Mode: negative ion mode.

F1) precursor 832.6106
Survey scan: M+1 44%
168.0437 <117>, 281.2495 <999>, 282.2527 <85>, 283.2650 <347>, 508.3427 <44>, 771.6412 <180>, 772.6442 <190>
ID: [M+HCOO]- of PC 36:1, C44H86NO8P. Elutes at 5.9 min. Energy setting: 30.
Assigned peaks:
  168.0437 C4H11NO4P-
  281.2495 C18H33O2-
  283.2650 C18H35O2-
  508.3427 C25H51NO7P-

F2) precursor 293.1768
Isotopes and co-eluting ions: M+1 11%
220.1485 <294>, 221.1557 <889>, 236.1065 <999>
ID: C17H25O4-; most likely C17H26O4 as [M-H]-. No structure assigned. Elutes at 5.9 min. Energy setting: 30.
Chance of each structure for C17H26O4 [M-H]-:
  CC(C)(C)C1=CC(O)(CCC(=O)O)C=C(C(C)(C)C)C1=O (0.37)
  CCOC(=O)C1=CC(O)(C(C)(C)C)C(=O)C(C(C)(C)C)=C1 (0.04)
  (3,5-ditert-butyl-4-hydroxyphenyl) 3-hydroxypropanoate, CC(C)(C)c1cc(OC(=O)CCO)cc(C(C)(C)C)c1O (0.04)
  something else (0.55)
Assigned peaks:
  220.1485 C14H20O2-•
  221.1557 C14H21O2- loss of C3H4O2
  236.1065 C13H16O4-•

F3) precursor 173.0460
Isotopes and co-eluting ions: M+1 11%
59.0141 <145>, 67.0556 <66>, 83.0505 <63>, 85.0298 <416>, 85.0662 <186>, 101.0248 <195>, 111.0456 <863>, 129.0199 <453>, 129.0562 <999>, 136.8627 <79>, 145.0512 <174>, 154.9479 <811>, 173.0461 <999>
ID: C7H9O5-; most likely C7H10O5 as [M-H]-. No structure assigned. Elutes at 5.9 min. Energy setting: 30.
Chance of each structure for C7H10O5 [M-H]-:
  2-Oxoheptanedioic acid, O=C(O)CCCCC(=O)C(=O)O (0.30)
  C=C(C(=O)O)C(O)CCC(=O)O (in silico) (0.05)
  2-(2-oxoethyl)pentanedioic acid, O=CCC(CCC(=O)O)C(=O)O (0.04)
  O=C(O)CCC1OC(=O)CC1O (in silico) (0.03)
  something else (0.58)
Assigned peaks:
  59.0141 C2H3O2- loss of C5H6O3
  67.0556 C5H7- loss of C2H2O5
  83.0505 C5H7O- loss of C2H2O4
  85.0298 C4H5O2- loss of C3H4O3
  85.0662 C5H9O- loss of C2O4
  101.0248 C4H5O3- loss of C3H4O2
  111.0456 C6H7O2- loss of CH2O3
  129.0199 C5H5O4- loss of C2H4O
  129.0562 C6H9O3- loss of CO2
  145.0512 C6H9O4- loss of CO
  173.0461 C7H9O5- precursor

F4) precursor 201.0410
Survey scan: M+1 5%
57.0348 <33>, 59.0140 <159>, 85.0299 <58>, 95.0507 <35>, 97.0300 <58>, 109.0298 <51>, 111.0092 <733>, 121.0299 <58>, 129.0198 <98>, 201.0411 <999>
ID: The ion is C8H9O6-. Elutes at 5.9 min. Energy setting: 30.
Assigned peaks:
  57.0348 C3H5O- loss of C5H4O5
  59.0140 C2H3O2- loss of C6H6O4
  85.0299 C4H5O2- loss of C4H4O4
  95.0507 C6H7O- loss of C2H2O5
  97.0300 C5H5O2- loss of C3H4O4
  109.0298 C6H5O2- loss of C2H4O4
  111.0092 C5H3O3- loss of C3H6O3
  121.0299 C7H5O2- loss of CH4O4
  129.0198 C5H5O4- loss of C3H4O2
  201.0411 C8H9O6- precursor

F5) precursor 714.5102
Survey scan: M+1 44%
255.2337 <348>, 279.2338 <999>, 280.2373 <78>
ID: [M-H]- of PE 16:0_18:2, C39H74NO8P (rule-based lipid annotation). Elutes at 5.9 min. Energy setting: 30.
Assigned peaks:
  255.2337 C16H31O2-
  279.2338 C18H31O2-

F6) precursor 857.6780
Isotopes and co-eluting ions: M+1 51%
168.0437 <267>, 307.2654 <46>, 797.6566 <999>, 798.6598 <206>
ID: Lipid: SM 42:2;O2 (C47H93N2O6P, [M+HCOO]-). Elutes at 5.9 min. Energy setting: 30.
Assigned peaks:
  168.0437 C4H11NO4P-
  307.2654 C20H35O2-
  797.6566 C46H90N2O6P- loss of C2H4O2

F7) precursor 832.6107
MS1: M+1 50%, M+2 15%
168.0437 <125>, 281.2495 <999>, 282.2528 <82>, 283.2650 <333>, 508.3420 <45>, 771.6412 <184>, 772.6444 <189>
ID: [M+HCOO]- of PC 36:1, C44H86NO8P. Elutes at 6.0 min. Energy setting: 30.
Assigned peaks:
  168.0437 C4H11NO4P-
  281.2495 C18H33O2-
  283.2650 C18H35O2-
  508.3420 C25H51NO7P-

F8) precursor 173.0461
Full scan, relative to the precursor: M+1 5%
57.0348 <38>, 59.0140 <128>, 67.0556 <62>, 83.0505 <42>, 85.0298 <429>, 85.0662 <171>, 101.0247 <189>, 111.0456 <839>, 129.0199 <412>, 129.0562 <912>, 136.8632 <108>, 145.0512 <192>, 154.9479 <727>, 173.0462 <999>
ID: C7H9O5-; most likely C7H10O5 as [M-H]-. No structure assigned. Elutes at 6.0 min. Energy setting: 30.
Chance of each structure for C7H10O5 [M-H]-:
  2-Oxoheptanedioic acid, O=C(O)CCCCC(=O)C(=O)O (0.30)
  C=C(C(=O)O)C(O)CCC(=O)O (in silico) (0.05)
  2-(2-oxoethyl)pentanedioic acid, O=CCC(CCC(=O)O)C(=O)O (0.04)
  O=C(O)CCC1OC(=O)CC1O (in silico) (0.03)
  something else (0.58)
Assigned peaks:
  57.0348 C3H5O- loss of C4H4O4
  59.0140 C2H3O2- loss of C5H6O3
  67.0556 C5H7- loss of C2H2O5
  83.0505 C5H7O- loss of C2H2O4
  85.0298 C4H5O2- loss of C3H4O3
  85.0662 C5H9O- loss of C2O4
  101.0247 C4H5O3- loss of C3H4O2
  111.0456 C6H7O2- loss of CH2O3
  129.0199 C5H5O4- loss of C2H4O
  129.0562 C6H9O3- loss of CO2
  145.0512 C6H9O4- loss of CO
  173.0462 C7H9O5- precursor

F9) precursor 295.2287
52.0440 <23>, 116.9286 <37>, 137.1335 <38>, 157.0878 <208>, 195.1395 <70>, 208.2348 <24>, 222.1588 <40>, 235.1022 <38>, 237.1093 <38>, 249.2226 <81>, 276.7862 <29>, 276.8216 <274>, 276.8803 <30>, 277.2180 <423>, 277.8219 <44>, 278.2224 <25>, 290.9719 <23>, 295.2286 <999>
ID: The ion is C18H31O3-. Elutes at 6.0 min. Energy setting: 30.
Assigned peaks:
  137.1335 C10H17- loss of C8H14O3
  157.0878 C8H13O3- loss of C10H18
  195.1395 C12H19O2- loss of C6H12O
  249.2226 C17H29O- loss of CH2O2
  277.2180 C18H29O2- loss of H2O
  295.2286 C18H31O3- precursor

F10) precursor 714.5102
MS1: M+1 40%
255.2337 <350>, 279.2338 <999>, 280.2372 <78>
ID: Lipid: PE 16:0_18:2 (C39H74NO8P, [M-H]-). Elutes at 6.0 min. Energy setting: 30.
Assigned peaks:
  255.2337 C16H31O2-
  279.2338 C18H31O2-

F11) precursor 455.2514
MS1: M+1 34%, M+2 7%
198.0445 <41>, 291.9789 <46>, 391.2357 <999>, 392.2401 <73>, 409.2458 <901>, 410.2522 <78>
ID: Level 4: C20H39O11-. Elutes at 6.0 min. Energy setting: 30.
Assigned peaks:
  391.2357 C19H35O8- loss of CH2O2 + H2O
  409.2458 C19H37O9- loss of CH2O2

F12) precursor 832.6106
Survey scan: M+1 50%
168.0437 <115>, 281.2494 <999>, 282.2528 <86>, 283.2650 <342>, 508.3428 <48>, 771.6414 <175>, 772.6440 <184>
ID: [M+HCOO]- of PC 36:1, C44H86NO8P. Elutes at 6.0 min. Energy setting: 30.
Assigned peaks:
  168.0437 C4H11NO4P-
  281.2494 C18H33O2-
  283.2650 C18H35O2-
  508.3428 C25H51NO7P-

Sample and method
Mass spectrometer: Thermo Orbitrap Exploris 120
Group: thermophile
Strain: isolate BR2
Material: sterilized milk culture
Method: negative ion mode
Treatment: thermophilic isolate inoculated, 55 C for 48 hours
Sample: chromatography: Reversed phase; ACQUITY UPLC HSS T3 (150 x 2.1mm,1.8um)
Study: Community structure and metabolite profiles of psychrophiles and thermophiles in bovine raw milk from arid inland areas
